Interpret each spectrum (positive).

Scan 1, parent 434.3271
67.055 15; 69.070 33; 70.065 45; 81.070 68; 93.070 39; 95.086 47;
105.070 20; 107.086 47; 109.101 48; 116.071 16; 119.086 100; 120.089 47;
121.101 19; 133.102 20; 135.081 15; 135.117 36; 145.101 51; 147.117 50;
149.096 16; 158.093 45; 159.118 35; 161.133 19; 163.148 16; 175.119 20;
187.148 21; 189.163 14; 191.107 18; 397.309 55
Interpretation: The ion is C26H44NO4+. Retention time: 4.8 min.
Assigned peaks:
67.055: C5H7+
69.070: C5H9+
81.070: C6H9+
93.070: C7H9+
95.086: C7H11+
105.070: C8H9+
107.086: C8H11+
109.101: C8H13+
119.086: C9H11+
121.101: C9H13+
133.102: C10H13+
135.081: C9H11O+
135.117: C10H15+
145.101: C11H13+
147.117: C11H15+
149.096: C10H13O+
159.118: C12H15+
161.133: C12H17+
163.148: C12H19+
187.148: C14H19+
189.163: C14H21+
191.107: C12H15O2+

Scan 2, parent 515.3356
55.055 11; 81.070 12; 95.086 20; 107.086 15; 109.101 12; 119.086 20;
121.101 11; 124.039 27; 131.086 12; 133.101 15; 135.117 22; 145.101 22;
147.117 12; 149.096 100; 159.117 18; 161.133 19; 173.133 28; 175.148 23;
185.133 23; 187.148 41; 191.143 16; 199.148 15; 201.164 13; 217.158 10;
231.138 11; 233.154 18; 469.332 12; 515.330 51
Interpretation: Unassigned. Retention time: 4.8 min.

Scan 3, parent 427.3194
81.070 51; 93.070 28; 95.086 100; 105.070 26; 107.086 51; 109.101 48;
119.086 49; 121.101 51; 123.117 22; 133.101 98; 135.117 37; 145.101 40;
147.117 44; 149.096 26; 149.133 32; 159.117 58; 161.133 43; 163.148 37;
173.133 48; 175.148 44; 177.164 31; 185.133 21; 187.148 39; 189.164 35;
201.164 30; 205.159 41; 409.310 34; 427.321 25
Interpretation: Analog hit: 24-oxocholesterol (LMST01010133) | CC(C)C(=O)CCC(C)C1CCC2C3CC=C4CC(O)CCC4(C)C3CCC12C | [M+H-H2O]+ | delta +43.9898 | +CO2. 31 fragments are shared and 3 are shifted. That gives C28H43O3+. Likely change: a carboxyl group added. The scaffold is a hypothesis. Retention time: 4.9 min.
Assigned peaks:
81.070: C6H9+
93.070: C7H9+
95.086: C7H11+
105.070: C8H9+
107.086: C8H11+
109.101: C8H13+
119.086: C9H11+
121.101: C9H13+
123.117: C9H15+
133.101: C10H13+
135.117: C10H15+
145.101: C11H13+
147.117: C11H15+
149.133: C11H17+
159.117: C12H15+
161.133: C12H17+
163.148: C12H19+
173.133: C13H17+
175.148: C13H19+
177.164: C13H21+
185.133: C14H17+
187.148: C14H19+
189.164: C14H21+
201.164: C15H21+
409.310: C28H41O2+ (H2O lost)
427.321: precursor

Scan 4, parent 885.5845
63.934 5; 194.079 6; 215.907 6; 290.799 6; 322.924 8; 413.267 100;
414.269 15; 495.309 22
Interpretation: Not annotated. Retention time: 5.0 min.

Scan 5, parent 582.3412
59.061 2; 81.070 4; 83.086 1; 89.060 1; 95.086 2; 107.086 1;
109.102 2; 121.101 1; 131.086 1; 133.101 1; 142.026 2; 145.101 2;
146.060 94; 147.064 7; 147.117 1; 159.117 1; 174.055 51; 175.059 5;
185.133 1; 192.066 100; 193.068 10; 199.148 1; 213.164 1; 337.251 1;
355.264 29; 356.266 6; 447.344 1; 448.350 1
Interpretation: Ion C34H48NO7+, likely [M+H]+ of C34H47NO7; structure open. Class: Steroids and steroid derivatives. Retention time: 5.0 min.
Structure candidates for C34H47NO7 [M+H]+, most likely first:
CC(CCC(=O)O)C1CCC2C3C(O)CC4CC(OC(=O)CC5C(=O)Nc6ccccc65)CCC4(C)C3CC(O)C12C (in silico): 0.17
something else: 0.83
Assigned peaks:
146.060: C9H8NO+
174.055: C10H8NO2+
192.066: C10H10NO3+
355.264: C24H35O2+

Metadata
Source: Mus musculus
Mass spectrometer: QExactive
Preparation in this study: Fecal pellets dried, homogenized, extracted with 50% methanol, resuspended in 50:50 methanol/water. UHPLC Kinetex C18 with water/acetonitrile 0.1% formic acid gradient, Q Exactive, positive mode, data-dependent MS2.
Run details: material: feces; time: 1 week; strain: DBA/2J
Title: Mouse Paroxetine administration
